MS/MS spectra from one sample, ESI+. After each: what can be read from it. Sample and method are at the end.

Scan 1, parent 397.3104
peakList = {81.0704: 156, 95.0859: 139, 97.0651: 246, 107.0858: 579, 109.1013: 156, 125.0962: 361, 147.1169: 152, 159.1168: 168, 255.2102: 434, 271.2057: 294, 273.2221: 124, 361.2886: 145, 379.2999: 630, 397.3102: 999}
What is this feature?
Ion formula C27H41O2+; adduct and structure open. Class: Steroids and steroid derivatives. Estimated probability 1.00. It comes off at 589 s.
Peaks:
  397.3102 C27H41O2+ precursor
  379.2999 C27H39O+
  361.2886 C27H37+
  273.2221 C19H29O+
  271.2057 C19H27O+
  255.2102 C19H27+
  159.1168 C12H15+
  147.1169 C11H15+
  125.0962 C8H13O+
  109.1013 C8H13+
  107.0858 C8H11+
  97.0651 C6H9O+
  95.0859 C7H11+
  81.0704 C6H9+

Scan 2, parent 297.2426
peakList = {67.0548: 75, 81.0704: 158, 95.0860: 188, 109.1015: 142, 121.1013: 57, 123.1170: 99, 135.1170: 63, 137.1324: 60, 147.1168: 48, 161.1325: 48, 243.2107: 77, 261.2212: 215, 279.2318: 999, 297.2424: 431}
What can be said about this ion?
Ion formula C18H33O3+; adduct and structure open. Estimated probability 1.00. It comes off at 610 s.
Peaks:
  297.2424 C18H33O3+ precursor
  279.2318 C18H31O2+
  261.2212 C18H29O+
  243.2107 C18H27+
  161.1325 C12H17+
  147.1168 C11H15+
  137.1324 C10H17+
  135.1170 C10H15+
  123.1170 C9H15+
  121.1013 C9H13+
  109.1015 C8H13+
  95.0860 C7H11+
  81.0704 C6H9+
  67.0548 C5H7+

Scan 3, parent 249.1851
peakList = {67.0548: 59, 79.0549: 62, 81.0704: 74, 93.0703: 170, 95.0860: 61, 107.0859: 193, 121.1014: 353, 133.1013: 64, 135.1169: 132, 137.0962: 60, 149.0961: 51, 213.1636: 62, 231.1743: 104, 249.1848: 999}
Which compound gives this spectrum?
Ion formula C16H25O2+; adduct and structure open. Estimated probability 1.00. It comes off at 630 s.
Peaks:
  249.1848 C16H25O2+ precursor
  231.1743 C16H23O+
  213.1636 C16H21+
  149.0961 C10H13O+
  137.0962 C9H13O+
  135.1169 C10H15+
  133.1013 C10H13+
  121.1014 C9H13+
  107.0859 C8H11+
  95.0860 C7H11+
  93.0703 C7H9+
  81.0704 C6H9+
  79.0549 C6H7+
  67.0548 C5H7+

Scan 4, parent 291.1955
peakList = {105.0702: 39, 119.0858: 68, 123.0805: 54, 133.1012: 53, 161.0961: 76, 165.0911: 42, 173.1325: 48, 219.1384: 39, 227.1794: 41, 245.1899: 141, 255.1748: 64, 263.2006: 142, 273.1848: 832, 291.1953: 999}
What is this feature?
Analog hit: Terrecyclic Acid | C=C1C(=O)CC2C3CCC(C(=O)O)C12CC3(C)C | [M+H]+ | delta +42.0470 | +C3H6. So [M+H]+ of C18H26O3. The formula is firmer than the structure. It comes off at 629 s.
Peaks:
  291.1953 C18H27O3+ precursor
  273.1848 C18H25O2+
  263.2006 C17H27O2+
  255.1748 C18H23O+
  245.1899 C17H25O+
  227.1794 C17H23+
  219.1384 C14H19O2+
  173.1325 C13H17+
  165.0911 C10H13O2+
  161.0961 C11H13O+
  133.1012 C10H13+
  123.0805 C8H11O+
  119.0858 C9H11+
  105.0702 C8H9+

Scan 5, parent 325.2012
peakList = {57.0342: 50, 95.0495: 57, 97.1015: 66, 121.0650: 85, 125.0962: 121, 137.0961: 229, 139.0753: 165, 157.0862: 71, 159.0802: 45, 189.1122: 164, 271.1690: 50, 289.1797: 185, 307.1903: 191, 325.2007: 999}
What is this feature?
Ion formula C18H29O5+; adduct and structure open. Estimated probability 1.00. It comes off at 574 s.
Peaks:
  325.2007 C18H29O5+ precursor
  307.1903 C18H27O4+
  289.1797 C18H25O3+
  271.1690 C18H23O2+
  189.1122 C9H17O4+
  159.0802 C11H11O+
  157.0862 C8H13O3+
  139.0753 C8H11O2+
  137.0961 C9H13O+
  125.0962 C8H13O+
  121.0650 C8H9O+
  97.1015 C7H13+
  95.0495 C6H7O+
  57.0342 C3H5O+

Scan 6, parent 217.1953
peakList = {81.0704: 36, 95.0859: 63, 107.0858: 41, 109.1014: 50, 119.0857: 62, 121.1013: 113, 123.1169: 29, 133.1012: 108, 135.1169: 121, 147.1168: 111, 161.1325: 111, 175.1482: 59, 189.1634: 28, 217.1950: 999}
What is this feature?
Ion formula C16H25+; adduct and structure open. Estimated probability 1.00. It comes off at 644 s.
Peaks:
  217.1950 C16H25+ precursor
  189.1634 C14H21+
  175.1482 C13H19+
  161.1325 C12H17+
  147.1168 C11H15+
  135.1169 C10H15+
  133.1012 C10H13+
  123.1169 C9H15+
  121.1013 C9H13+
  119.0857 C9H11+
  109.1014 C8H13+
  107.0858 C8H11+
  95.0859 C7H11+
  81.0704 C6H9+

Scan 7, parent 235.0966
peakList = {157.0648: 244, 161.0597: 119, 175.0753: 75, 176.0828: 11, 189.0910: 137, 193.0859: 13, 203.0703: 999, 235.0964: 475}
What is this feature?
Ion formula C13H15O4+; adduct and structure open. Estimated probability 0.99. It comes off at 625 s.
Peaks:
  235.0964 C13H15O4+ precursor
  203.0703 C12H11O3+
  189.0910 C12H13O2+
  175.0753 C11H11O2+
  161.0597 C10H9O2+
  157.0648 C11H9O+

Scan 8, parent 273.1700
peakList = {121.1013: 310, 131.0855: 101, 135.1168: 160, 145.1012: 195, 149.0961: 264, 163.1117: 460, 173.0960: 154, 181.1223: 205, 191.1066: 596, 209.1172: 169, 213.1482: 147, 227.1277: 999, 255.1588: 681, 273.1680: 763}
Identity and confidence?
Unassigned. It comes off at 646 s.

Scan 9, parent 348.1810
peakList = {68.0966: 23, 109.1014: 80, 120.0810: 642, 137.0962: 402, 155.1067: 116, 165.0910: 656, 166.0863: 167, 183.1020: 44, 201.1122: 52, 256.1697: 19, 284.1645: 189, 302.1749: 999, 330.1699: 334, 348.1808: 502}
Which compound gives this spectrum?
Ion C19H26NO5+, likely [M+H]+ of C19H25NO5; structure open. Class: Carboxylic acids and derivatives. Estimated probability 0.95. It comes off at 609 s.
Ranked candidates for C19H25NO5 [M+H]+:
  CC(C(=O)O)C1CCC(C(=O)NC(Cc2ccccc2)C(=O)O)CC1 11%
  something else 89%
Peaks:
  348.1808 C19H26NO5+ precursor
  330.1699 C19H24NO4+
  302.1749 C18H24NO3+
  284.1645 C18H22NO2+
  201.1122 C10H17O4+
  183.1020 C10H15O3+
  166.0863 C9H12NO2+
  165.0910 C10H13O2+
  155.1067 C9H15O2+
  137.0962 C9H13O+
  120.0810 C8H10N+
  109.1014 C8H13+

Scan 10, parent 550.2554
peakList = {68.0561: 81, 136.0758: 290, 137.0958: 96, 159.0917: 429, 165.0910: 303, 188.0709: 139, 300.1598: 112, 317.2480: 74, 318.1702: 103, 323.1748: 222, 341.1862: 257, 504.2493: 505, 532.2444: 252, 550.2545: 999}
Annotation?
Ion C30H36N3O7+, likely [M+H]+ of C30H35N3O7; structure open. Estimated probability 0.96. It comes off at 594 s.
Peaks:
  550.2545 C30H36N3O7+ precursor
  532.2444 C30H34N3O6+
  504.2493 C29H34N3O5+
  341.1862 C20H25N2O3+
  323.1748 C20H23N2O2+
  318.1702 C18H24NO4+
  300.1598 C18H22NO3+
  188.0709 C11H10NO2+
  165.0910 C10H13O2+
  159.0917 C10H11N2+
  137.0958 C9H13O+
  136.0758 C8H10NO+

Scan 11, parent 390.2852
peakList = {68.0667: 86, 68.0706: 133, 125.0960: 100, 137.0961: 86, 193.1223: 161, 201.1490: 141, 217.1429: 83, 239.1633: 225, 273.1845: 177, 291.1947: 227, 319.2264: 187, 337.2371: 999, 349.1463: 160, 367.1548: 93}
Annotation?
Ion C20H40NO6+, likely [M+NH4]+ of C20H36O6; structure open. Estimated probability 0.94. It comes off at 633 s.
Peaks:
  337.2371 C20H33O4+
  319.2264 C20H31O3+
  291.1947 C18H27O3+
  273.1845 C18H25O2+
  217.1429 C11H21O4+
  201.1490 C11H21O3+
  193.1223 C12H17O2+
  137.0961 C9H13O+
  125.0960 C8H13O+

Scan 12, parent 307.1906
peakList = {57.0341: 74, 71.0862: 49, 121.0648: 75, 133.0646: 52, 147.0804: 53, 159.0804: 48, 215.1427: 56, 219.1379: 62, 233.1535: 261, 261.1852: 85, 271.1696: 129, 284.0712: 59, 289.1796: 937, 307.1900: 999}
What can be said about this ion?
Ion formula C18H27O4+; adduct and structure open. Estimated probability 0.99. It comes off at 624 s.
Peaks:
  307.1900 C18H27O4+ precursor
  289.1796 C18H25O3+
  271.1696 C18H23O2+
  261.1852 C17H25O2+
  233.1535 C15H21O2+
  219.1379 C14H19O2+
  215.1427 C15H19O+
  159.0804 C11H11O+
  147.0804 C10H11O+
  133.0646 C9H9O+
  121.0648 C8H9O+
  71.0862 C5H11+
  57.0341 C3H5O+

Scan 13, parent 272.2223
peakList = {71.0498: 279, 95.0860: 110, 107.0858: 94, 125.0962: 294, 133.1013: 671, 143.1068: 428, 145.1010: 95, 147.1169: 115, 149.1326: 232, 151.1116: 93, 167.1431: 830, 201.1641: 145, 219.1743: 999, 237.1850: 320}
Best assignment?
Ion C15H30NO3+, likely [M+NH4]+ of C15H26O3; structure open. Estimated probability 0.95. It comes off at 610 s.
Peaks:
  237.1850 C15H25O2+
  219.1743 C15H23O+
  201.1641 C15H21+
  167.1431 C11H19O+
  149.1326 C11H17+
  147.1169 C11H15+
  145.1010 C11H13+
  143.1068 C8H15O2+
  133.1013 C10H13+
  125.0962 C8H13O+
  107.0858 C8H11+
  95.0860 C7H11+
  71.0498 C4H7O+

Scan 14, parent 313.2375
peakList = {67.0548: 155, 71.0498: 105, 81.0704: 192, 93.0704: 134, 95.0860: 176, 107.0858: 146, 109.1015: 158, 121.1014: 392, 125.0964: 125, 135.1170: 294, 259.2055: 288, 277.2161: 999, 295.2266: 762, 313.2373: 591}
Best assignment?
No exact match. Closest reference: FA 18:2;O3 ([M+H-H2O]+ 311.2217), shifted by +2.0157 (+H2). That gives C18H33O4+. Suggests two more hydrogens (a reduced form). The link is tentative. It comes off at 587 s.
Peaks:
  313.2373 C18H33O4+ precursor
  295.2266 C18H31O3+
  277.2161 C18H29O2+
  259.2055 C18H27O+
  135.1170 C10H15+
  125.0964 C8H13O+
  121.1014 C9H13+
  109.1015 C8H13+
  107.0858 C8H11+
  95.0860 C7H11+
  93.0704 C7H9+
  81.0704 C6H9+
  67.0548 C5H7+

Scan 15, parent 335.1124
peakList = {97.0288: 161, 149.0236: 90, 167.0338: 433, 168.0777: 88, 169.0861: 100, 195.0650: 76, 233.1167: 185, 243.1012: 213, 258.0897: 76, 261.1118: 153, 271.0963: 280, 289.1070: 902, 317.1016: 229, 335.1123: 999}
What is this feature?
Ion formula C17H19O7+; adduct and structure open. Estimated probability 1.00. It comes off at 598 s.
Peaks:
  335.1123 C17H19O7+ precursor
  317.1016 C17H17O6+
  289.1070 C16H17O5+
  271.0963 C16H15O4+
  261.1118 C15H17O4+
  243.1012 C15H15O3+
  233.1167 C14H17O3+
  195.0650 C10H11O4+
  169.0861 C9H13O3+
  167.0338 C8H7O4+
  149.0236 C8H5O3+
  97.0288 C5H5O2+

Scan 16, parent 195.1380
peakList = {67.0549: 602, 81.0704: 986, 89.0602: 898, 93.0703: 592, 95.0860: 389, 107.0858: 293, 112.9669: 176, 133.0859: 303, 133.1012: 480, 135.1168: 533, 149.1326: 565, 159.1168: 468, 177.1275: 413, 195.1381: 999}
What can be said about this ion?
Ion formula C12H19O2+; adduct and structure open. Estimated probability 1.00. It comes off at 628 s.
Peaks:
  195.1381 C12H19O2+ precursor
  177.1275 C12H17O+
  159.1168 C12H15+
  149.1326 C11H17+
  135.1168 C10H15+
  133.1012 C10H13+
  107.0858 C8H11+
  95.0860 C7H11+
  93.0703 C7H9+
  81.0704 C6H9+
  67.0549 C5H7+

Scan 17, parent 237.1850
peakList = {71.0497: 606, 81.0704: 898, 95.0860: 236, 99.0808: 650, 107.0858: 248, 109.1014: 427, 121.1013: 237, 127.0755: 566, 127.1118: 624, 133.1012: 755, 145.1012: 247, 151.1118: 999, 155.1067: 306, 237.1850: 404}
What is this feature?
Ion formula C15H25O2+; adduct and structure open. Estimated probability 1.00. Co-elutes with scan 13, which gives this ion as a fragment: possibly formed in the source. It comes off at 611 s.
Peaks:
  237.1850 C15H25O2+ precursor
  155.1067 C9H15O2+
  151.1118 C10H15O+
  133.1012 C10H13+
  127.1118 C8H15O+
  127.0755 C7H11O2+
  121.1013 C9H13+
  109.1014 C8H13+
  107.0858 C8H11+
  99.0808 C6H11O+
  95.0860 C7H11+
  81.0704 C6H9+
  71.0497 C4H7O+

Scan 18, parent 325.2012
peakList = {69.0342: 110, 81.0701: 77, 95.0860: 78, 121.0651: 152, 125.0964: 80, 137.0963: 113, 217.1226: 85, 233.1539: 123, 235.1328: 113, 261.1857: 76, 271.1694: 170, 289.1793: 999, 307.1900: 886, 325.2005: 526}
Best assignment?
Ion formula C18H29O5+; adduct and structure open. Estimated probability 1.00. It comes off at 605 s.
Peaks:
  325.2005 C18H29O5+ precursor
  307.1900 C18H27O4+
  289.1793 C18H25O3+
  271.1694 C18H23O2+
  261.1857 C17H25O2+
  235.1328 C14H19O3+
  233.1539 C15H21O2+
  137.0963 C9H13O+
  125.0964 C8H13O+
  121.0651 C8H9O+
  95.0860 C7H11+
  81.0701 C6H9+
  69.0342 C4H5O+

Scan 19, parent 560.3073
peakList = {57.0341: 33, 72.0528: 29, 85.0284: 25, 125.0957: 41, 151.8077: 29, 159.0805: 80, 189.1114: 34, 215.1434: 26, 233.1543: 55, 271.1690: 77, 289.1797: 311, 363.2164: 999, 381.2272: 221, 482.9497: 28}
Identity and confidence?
Ion C27H46NO11+, likely [M+NH4]+ of C27H42O11; structure open. Estimated probability 0.98. It comes off at 615 s.
Peaks:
  381.2272 C21H33O6+
  363.2164 C21H31O5+
  289.1797 C18H25O3+
  271.1690 C18H23O2+
  233.1543 C15H21O2+
  159.0805 C11H11O+
  125.0957 C8H13O+

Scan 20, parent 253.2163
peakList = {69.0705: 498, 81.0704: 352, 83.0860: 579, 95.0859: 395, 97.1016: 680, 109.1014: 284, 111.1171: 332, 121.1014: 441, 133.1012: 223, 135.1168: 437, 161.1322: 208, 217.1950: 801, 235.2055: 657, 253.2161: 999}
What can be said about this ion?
Ion formula C16H29O2+; adduct and structure open. Estimated probability 1.00. It comes off at 642 s.
Peaks:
  253.2161 C16H29O2+ precursor
  235.2055 C16H27O+
  217.1950 C16H25+
  135.1168 C10H15+
  133.1012 C10H13+
  121.1014 C9H13+
  111.1171 C8H15+
  109.1014 C8H13+
  97.1016 C7H13+
  95.0859 C7H11+
  83.0860 C6H11+
  81.0704 C6H9+
  69.0705 C5H9+

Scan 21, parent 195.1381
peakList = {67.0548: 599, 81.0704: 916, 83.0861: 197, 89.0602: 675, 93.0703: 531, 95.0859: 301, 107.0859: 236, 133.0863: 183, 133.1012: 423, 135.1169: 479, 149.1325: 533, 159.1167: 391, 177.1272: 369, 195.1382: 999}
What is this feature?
Ion formula C12H19O2+; adduct and structure open. Estimated probability 1.00. It comes off at 597 s.
Peaks:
  195.1382 C12H19O2+ precursor
  177.1272 C12H17O+
  159.1167 C12H15+
  149.1325 C11H17+
  135.1169 C10H15+
  133.1012 C10H13+
  107.0859 C8H11+
  95.0859 C7H11+
  93.0703 C7H9+
  83.0861 C6H11+
  81.0704 C6H9+
  67.0548 C5H7+

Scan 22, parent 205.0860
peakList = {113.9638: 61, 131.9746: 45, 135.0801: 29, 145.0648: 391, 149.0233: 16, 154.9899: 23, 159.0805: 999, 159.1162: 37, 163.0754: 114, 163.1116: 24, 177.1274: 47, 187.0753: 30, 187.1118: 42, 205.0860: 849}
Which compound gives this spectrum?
Ion C12H13O3+, likely [M+H]+ of C12H12O3; structure open. Estimated probability 0.75. It comes off at 597 s.
Peaks:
  205.0860 C12H13O3+ precursor
  163.0754 C10H11O2+
  159.0805 C11H11O+
  145.0648 C10H9O+

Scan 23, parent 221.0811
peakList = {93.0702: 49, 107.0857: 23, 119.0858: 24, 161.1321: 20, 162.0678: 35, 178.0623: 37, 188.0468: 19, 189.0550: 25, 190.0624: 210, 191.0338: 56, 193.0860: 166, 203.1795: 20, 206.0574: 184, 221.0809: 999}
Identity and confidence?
Ion formula C12H13O4+; adduct and structure open. Class: Cinnamic acids and derivatives. Estimated probability 1.00. It comes off at 604 s.
Peaks:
  221.0809 C12H13O4+ precursor
  206.0574 C11H10O4+•
  193.0860 C11H13O3+
  191.0338 C10H7O4+
  190.0624 C11H10O3+•
  189.0550 C11H9O3+
  178.0623 C10H10O3+•
  162.0678 C10H10O2+•
  119.0858 C9H11+
  107.0857 C8H11+
  93.0702 C7H9+

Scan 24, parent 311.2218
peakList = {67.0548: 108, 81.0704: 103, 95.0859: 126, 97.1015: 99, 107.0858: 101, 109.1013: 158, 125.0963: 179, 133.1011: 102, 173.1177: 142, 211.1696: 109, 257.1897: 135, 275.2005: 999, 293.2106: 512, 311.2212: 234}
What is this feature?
Ion formula C18H31O4+; adduct and structure open. Estimated probability 1.00. It comes off at 594 s.
Peaks:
  311.2212 C18H31O4+ precursor
  293.2106 C18H29O3+
  275.2005 C18H27O2+
  257.1897 C18H25O+
  211.1696 C13H23O2+
  173.1177 C9H17O3+
  133.1011 C10H13+
  125.0963 C8H13O+
  109.1013 C8H13+
  107.0858 C8H11+
  97.1015 C7H13+
  95.0859 C7H11+
  81.0704 C6H9+
  67.0548 C5H7+

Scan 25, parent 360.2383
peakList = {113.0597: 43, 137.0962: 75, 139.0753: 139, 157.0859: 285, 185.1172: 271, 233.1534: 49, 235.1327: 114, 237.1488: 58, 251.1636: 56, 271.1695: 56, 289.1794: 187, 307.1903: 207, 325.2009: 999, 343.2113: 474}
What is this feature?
Ion formula C18H34NO6+; adduct and structure open. Estimated probability 1.00. It comes off at 573 s.
Peaks:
  343.2113 C18H31O6+
  325.2009 C18H29O5+
  307.1903 C18H27O4+
  289.1794 C18H25O3+
  271.1695 C18H23O2+
  251.1636 C15H23O3+
  233.1534 C15H21O2+
  185.1172 C10H17O3+
  157.0859 C8H13O3+
  139.0753 C8H11O2+
  137.0962 C9H13O+
  113.0597 C6H9O2+

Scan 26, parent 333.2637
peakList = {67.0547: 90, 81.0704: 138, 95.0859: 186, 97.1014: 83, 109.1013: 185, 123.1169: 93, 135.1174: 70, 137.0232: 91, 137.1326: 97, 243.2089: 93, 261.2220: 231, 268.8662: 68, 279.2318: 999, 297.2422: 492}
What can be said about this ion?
Ion C18H37O5+, likely [M+H]+ of C18H36O5; structure open. Class: Fatty Acyls. Estimated probability 0.96. It comes off at 614 s.
Peaks:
  297.2422 C18H33O3+
  279.2318 C18H31O2+
  261.2220 C18H29O+
  137.1326 C10H17+
  135.1174 C10H15+
  123.1169 C9H15+
  109.1013 C8H13+
  97.1014 C7H13+
  95.0859 C7H11+
  81.0704 C6H9+
  67.0547 C5H7+

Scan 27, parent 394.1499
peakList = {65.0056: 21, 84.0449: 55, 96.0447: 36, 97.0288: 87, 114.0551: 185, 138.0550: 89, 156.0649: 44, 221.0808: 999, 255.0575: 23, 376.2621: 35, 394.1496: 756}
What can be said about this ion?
Best ion formula, uncertain: C19H24NO8+. Estimated probability 0.78. It comes off at 594 s.
Peaks:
  394.1496 C19H24NO8+ precursor
  221.0808 C12H13O4+
  156.0649 C7H10NO3+
  138.0550 C7H8NO2+
  114.0551 C5H8NO2+
  97.0288 C5H5O2+
  84.0449 C4H6NO+

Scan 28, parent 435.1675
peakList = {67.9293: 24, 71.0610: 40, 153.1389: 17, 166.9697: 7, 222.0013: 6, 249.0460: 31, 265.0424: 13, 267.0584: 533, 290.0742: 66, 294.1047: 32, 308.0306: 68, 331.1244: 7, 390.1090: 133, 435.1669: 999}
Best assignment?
No annotation. It comes off at 620 s.

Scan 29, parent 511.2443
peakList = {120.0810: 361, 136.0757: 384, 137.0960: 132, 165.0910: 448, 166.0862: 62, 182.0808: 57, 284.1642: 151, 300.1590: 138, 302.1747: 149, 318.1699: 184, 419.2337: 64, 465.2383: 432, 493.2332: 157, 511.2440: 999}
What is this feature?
Ion C28H35N2O7+, likely [M+H]+ of C28H34N2O7; structure open. Class: Carboxylic acids and derivatives. Estimated probability 0.75. It comes off at 600 s.
Peaks:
  511.2440 C28H35N2O7+ precursor
  493.2332 C28H33N2O6+
  465.2383 C27H33N2O5+
  419.2337 C26H31N2O3+
  318.1699 C18H24NO4+
  302.1747 C18H24NO3+
  300.1590 C18H22NO3+
  284.1642 C18H22NO2+
  182.0808 C9H12NO3+
  166.0862 C9H12NO2+
  165.0910 C10H13O2+
  137.0960 C9H13O+
  136.0757 C8H10NO+
  120.0810 C8H10N+

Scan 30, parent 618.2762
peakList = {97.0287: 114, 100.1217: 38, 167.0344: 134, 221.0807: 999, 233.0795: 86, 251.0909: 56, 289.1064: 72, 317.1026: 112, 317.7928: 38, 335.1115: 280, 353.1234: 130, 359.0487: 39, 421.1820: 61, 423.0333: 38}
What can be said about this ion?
Unassigned. It comes off at 586 s.

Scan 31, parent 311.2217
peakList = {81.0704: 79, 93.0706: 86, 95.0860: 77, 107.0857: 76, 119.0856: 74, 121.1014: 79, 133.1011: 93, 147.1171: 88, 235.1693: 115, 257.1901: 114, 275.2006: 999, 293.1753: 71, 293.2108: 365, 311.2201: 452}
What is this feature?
Ion formula C18H31O4+; adduct and structure open. Estimated probability 1.00. It comes off at 640 s.
Peaks:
  311.2201 C18H31O4+ precursor
  293.2108 C18H29O3+
  275.2006 C18H27O2+
  257.1901 C18H25O+
  235.1693 C15H23O2+
  147.1171 C11H15+
  133.1011 C10H13+
  121.1014 C9H13+
  119.0856 C9H11+
  107.0857 C8H11+
  95.0860 C7H11+
  93.0706 C7H9+
  81.0704 C6H9+

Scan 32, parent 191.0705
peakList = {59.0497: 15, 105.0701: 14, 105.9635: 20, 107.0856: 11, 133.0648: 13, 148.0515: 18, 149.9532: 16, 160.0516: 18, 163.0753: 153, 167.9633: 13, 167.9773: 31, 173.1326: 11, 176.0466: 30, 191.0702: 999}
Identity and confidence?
Ion formula C11H11O3+; adduct and structure open. Estimated probability 1.00. It comes off at 618 s.
Peaks:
  191.0702 C11H11O3+ precursor
  176.0466 C10H8O3+•
  163.0753 C10H11O2+
  160.0516 C10H8O2+•
  148.0515 C9H8O2+•
  133.0648 C9H9O+
  107.0856 C8H11+
  105.0701 C8H9+
  59.0497 C3H7O+

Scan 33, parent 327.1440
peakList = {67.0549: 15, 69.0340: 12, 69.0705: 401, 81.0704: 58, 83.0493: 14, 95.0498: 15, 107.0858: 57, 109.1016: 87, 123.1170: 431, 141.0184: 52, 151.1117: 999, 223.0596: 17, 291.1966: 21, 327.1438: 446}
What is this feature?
Ion formula C16H23O7+; adduct and structure open. Estimated probability 1.00. It comes off at 600 s.
Peaks:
  327.1438 C16H23O7+ precursor
  151.1117 C10H15O+
  141.0184 C6H5O4+
  123.1170 C9H15+
  109.1016 C8H13+
  107.0858 C8H11+
  81.0704 C6H9+
  69.0705 C5H9+

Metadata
Organism: Solanum
Acquired on: Q Exactive Plus
Study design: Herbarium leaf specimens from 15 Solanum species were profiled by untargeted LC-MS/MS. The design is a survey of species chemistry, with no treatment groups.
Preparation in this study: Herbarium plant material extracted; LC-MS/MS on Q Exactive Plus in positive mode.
Method: positive mode, Q Exactive Plus
Material: herbarium plant specimen
Study: RFA Herbarium Solanum samples 2018
Repository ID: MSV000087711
